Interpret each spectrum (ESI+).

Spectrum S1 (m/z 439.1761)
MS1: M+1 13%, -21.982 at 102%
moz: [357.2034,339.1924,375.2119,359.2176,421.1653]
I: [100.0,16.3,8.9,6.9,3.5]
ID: The ion is C18H27N6O5S+. Another ion of the same compound would help confirm this. tR 551 s. Collision energy 32.
Assigned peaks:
  357.2034: C18H25N6O2+ loss of H2O3S

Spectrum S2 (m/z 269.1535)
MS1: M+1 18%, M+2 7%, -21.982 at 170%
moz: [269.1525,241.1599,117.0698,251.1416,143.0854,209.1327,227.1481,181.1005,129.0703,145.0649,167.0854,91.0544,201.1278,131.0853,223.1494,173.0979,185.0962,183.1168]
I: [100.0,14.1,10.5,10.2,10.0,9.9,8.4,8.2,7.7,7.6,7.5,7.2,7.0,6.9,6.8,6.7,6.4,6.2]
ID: The ion is C18H21O2+. tR 552 s. Collision energy 32.
Assigned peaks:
  91.0544: C7H7+
  117.0698: C9H9+
  129.0703: C10H9+
  131.0853: C10H11+
  143.0854: C11H11+
  145.0649: C10H9O+
  167.0854: C13H11+
  181.1005: C14H13+ loss of C4H8O2
  183.1168: C14H15+ loss of C4H6O2
  185.0962: C13H13O+ loss of C5H8O
  201.1278: C14H17O+ loss of C4H4O
  209.1327: C16H17+ loss of C2H4O2
  241.1599: C17H21O+ loss of CO
  269.1525: precursor

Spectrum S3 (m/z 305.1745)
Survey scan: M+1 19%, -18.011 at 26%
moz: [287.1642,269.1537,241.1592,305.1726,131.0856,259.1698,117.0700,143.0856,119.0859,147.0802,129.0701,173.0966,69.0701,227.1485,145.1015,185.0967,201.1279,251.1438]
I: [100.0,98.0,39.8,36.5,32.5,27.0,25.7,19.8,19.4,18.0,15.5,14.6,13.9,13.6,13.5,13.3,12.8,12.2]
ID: The ion is C18H25O4+. tR 551 s. Collision energy 32.
Assigned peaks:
  69.0701: C5H9+
  117.0700: C9H9+
  119.0859: C9H11+
  129.0701: C10H9+
  131.0856: C10H11+
  143.0856: C11H11+
  145.1015: C11H13+
  147.0802: C10H11O+
  173.0966: C12H13O+
  185.0967: C13H13O+
  201.1279: C14H17O+
  241.1592: C17H21O+ loss of CH2O2 + H2O
  251.1438: C18H19O+ loss of 3 H2O
  259.1698: C17H23O2+ loss of CH2O2
  269.1537: C18H21O2+ loss of 2 H2O
  287.1642: C18H23O3+ loss of H2O
  305.1726: precursor

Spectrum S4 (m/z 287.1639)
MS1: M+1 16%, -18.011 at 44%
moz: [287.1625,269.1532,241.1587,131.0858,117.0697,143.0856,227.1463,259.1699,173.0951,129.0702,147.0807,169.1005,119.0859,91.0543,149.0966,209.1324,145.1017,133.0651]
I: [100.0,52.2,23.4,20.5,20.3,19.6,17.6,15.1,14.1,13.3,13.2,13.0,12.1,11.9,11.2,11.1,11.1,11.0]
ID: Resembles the [M+H-2H2O]+ spectrum of Prostaglandin E2 (CCCCCC(O)C=CC1C(O)CC(=O)C1CC=CCCCC(=O)O, m/z 317.2111); the precursor differs by -C2H6. That gives C18H23O3+. Treat the relationship as a lead only. Possibly an in-source product of S3. tR 551 s. Collision energy 32.
Assigned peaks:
  91.0543: C7H7+
  117.0697: C9H9+
  119.0859: C9H11+
  129.0702: C10H9+
  131.0858: C10H11+
  133.0651: C9H9O+
  143.0856: C11H11+
  145.1017: C11H13+
  169.1005: C13H13+
  209.1324: C16H17+ loss of C2H6O3
  241.1587: C17H21O+ loss of CH2O2
  269.1532: C18H21O2+ loss of H2O
  287.1625: precursor

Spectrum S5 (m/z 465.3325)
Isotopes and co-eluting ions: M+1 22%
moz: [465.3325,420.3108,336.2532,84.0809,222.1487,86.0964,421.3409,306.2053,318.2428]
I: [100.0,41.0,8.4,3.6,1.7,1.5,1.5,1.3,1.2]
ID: Best ion formula, uncertain: C26H45N2O5+. tR 558 s. Collision energy 32.
Assigned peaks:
  84.0809: C5H10N+
  222.1487: C13H20NO2+
  336.2532: C20H34NO3+
  420.3108: C25H42NO4+ loss of CH3NO
  465.3325: precursor

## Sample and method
Acquired on: Thermo Q Exactive HF-X Orbitrap
Preparation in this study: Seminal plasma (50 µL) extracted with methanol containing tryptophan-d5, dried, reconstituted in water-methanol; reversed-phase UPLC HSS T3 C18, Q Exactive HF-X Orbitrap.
Run type: pooled QC
Sample: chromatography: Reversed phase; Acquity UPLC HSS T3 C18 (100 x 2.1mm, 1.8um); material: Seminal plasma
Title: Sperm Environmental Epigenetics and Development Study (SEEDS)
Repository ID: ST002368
